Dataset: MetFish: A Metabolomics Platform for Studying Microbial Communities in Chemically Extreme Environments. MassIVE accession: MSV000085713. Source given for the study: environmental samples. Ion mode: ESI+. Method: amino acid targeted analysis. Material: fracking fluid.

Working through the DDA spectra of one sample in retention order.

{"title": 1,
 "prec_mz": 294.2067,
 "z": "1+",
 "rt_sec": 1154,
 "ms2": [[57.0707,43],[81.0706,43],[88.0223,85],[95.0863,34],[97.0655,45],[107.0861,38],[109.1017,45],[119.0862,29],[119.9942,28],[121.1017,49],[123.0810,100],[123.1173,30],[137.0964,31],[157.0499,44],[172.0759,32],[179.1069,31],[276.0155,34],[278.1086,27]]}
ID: Ion formula C17H28NO3+; adduct and structure open.
Peak assignments: 57.0707 C4H9+; 81.0706 C6H9+; 95.0863 C7H11+; 97.0655 C6H9O+; 107.0861 C8H11+; 109.1017 C8H13+; 119.0862 C9H11+; 121.1017 C9H13+; 123.0810 C8H11O+; 123.1173 C9H15+; 137.0964 C9H13O+; 179.1069 C11H15O2+

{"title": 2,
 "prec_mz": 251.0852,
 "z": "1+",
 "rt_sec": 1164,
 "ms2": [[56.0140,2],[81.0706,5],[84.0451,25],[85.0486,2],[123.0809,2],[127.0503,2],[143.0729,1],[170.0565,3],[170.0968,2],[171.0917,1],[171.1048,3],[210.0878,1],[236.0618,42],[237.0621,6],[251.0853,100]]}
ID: Ion formula C12H15N2O2S+; adduct and structure open.
Peak assignments: 56.0140 C2H2NO+; 81.0706 C6H9+; 84.0451 C4H6NO+; 123.0809 C8H11O+; 127.0503 C5H7N2O2+; 236.0618 C11H12N2O2S+•; 251.0853 C12H15N2O2S+ (precursor)

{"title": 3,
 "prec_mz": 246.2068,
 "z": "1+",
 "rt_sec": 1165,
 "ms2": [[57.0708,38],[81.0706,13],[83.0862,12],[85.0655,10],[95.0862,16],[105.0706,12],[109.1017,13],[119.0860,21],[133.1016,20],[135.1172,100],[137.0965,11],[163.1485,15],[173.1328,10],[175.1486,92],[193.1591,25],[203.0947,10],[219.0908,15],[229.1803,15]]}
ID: Ion formula C13H28NO3+; adduct and structure open.
Peak assignments: 57.0708 C4H9+; 81.0706 C6H9+; 83.0862 C6H11+; 85.0655 C5H9O+; 95.0862 C7H11+; 105.0706 C8H9+; 109.1017 C8H13+; 119.0860 C9H11+; 133.1016 C10H13+; 135.1172 C10H15+; 163.1485 C12H19+ (loss of CH9NO3); 175.1486 C13H19+ (loss of H9NO3); 193.1591 C13H21O+ (loss of 2 H2O + NH3); 229.1803 C13H25O3+ (loss of NH3)

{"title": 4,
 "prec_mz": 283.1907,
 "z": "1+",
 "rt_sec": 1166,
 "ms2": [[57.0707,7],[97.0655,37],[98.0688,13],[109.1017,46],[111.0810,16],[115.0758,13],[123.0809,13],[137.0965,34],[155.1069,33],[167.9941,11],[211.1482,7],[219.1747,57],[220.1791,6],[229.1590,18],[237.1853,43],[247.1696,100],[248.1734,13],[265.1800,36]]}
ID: Ion formula C16H27O4+; adduct and structure open.
Peak assignments: 57.0707 C4H9+; 97.0655 C6H9O+; 109.1017 C8H13+; 111.0810 C7H11O+; 115.0758 C6H11O2+; 123.0809 C8H11O+; 137.0965 C9H13O+; 155.1069 C9H15O2+; 219.1747 C15H23O+ (loss of CH2O2 + H2O); 229.1590 C16H21O+ (loss of 3 H2O); 237.1853 C15H25O2+ (loss of CH2O2); 247.1696 C16H23O2+ (loss of 2 H2O)

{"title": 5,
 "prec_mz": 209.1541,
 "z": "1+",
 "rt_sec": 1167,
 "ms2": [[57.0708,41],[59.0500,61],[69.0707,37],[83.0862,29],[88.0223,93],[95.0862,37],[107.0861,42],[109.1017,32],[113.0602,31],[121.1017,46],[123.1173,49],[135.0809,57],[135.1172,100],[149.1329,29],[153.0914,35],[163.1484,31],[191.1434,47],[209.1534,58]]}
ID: Ion formula C13H21O2+; adduct and structure open.
Peak assignments: 57.0708 C4H9+; 59.0500 C3H7O+; 69.0707 C5H9+; 83.0862 C6H11+; 95.0862 C7H11+; 107.0861 C8H11+; 109.1017 C8H13+; 113.0602 C6H9O2+ (loss of C7H12); 121.1017 C9H13+ (loss of C4H8O2); 123.1173 C9H15+ (loss of C4H6O2); 135.0809 C9H11O+ (loss of C4H10O); 135.1172 C10H15+ (loss of C3H6O2); 149.1329 C11H17+ (loss of C2H4O2); 153.0914 C9H13O2+ (loss of C4H8); 163.1484 C12H19+ (loss of CH2O2); 191.1434 C13H19O+ (loss of H2O); 209.1534 C13H21O2+ (precursor)

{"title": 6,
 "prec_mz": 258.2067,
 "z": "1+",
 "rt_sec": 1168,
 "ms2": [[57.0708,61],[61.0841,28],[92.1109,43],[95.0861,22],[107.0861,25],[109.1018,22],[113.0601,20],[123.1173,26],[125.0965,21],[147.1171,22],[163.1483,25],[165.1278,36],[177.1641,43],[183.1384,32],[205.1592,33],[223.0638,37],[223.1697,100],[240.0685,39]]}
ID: Likely formula C14H24O3 ([M+NH4]+, ion C14H28NO3+).
Peak assignments: 57.0708 C4H9+; 95.0861 C7H11+; 107.0861 C8H11+; 109.1018 C8H13+; 113.0601 C6H9O2+; 123.1173 C9H15+; 125.0965 C8H13O+; 147.1171 C11H15+; 163.1483 C12H19+ (loss of C2H9NO3); 165.1278 C11H17O+ (loss of C3H11NO2); 177.1641 C13H21+ (loss of CH7NO3); 183.1384 C11H19O2+ (loss of C3H9NO); 205.1592 C14H21O+ (loss of 2 H2O + NH3); 223.1697 C14H23O2+ (loss of H2O + NH3)

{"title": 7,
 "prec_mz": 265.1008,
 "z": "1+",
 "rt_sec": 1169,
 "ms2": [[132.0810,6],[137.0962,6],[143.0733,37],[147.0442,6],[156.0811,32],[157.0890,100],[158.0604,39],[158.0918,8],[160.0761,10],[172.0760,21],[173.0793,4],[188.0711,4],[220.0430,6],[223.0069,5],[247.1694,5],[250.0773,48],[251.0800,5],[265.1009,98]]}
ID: Likely formula C13H16N2O2S ([M+H]+, ion C13H17N2O2S+). Class: Naphthalenes.
Peak assignments: 132.0810 C9H10N+; 137.0962 C9H13O+; 143.0733 C10H9N+•; 147.0442 C9H7O2+; 156.0811 C11H10N+; 157.0890 C11H11N+•; 158.0604 C10H8NO+; 160.0761 C10H10NO+; 172.0760 C11H10NO+ (loss of C2H7NOS); 220.0430 C11H10NO2S+ (loss of C2H7N); 250.0773 C12H14N2O2S+•; 265.1009 C13H17N2O2S+ (precursor)

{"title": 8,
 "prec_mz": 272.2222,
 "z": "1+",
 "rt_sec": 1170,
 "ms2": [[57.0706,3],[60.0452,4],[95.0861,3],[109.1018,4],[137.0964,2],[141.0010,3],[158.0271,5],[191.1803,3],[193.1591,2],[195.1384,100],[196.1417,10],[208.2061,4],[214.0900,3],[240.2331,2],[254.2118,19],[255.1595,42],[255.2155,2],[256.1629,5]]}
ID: Ion formula C15H30NO3+; adduct and structure open.
Peak assignments: 109.1018 C8H13+; 195.1384 C12H19O2+ (loss of C3H11NO); 208.2061 C14H26N+ (loss of CH2O2 + H2O); 254.2118 C15H28NO2+ (loss of H2O)
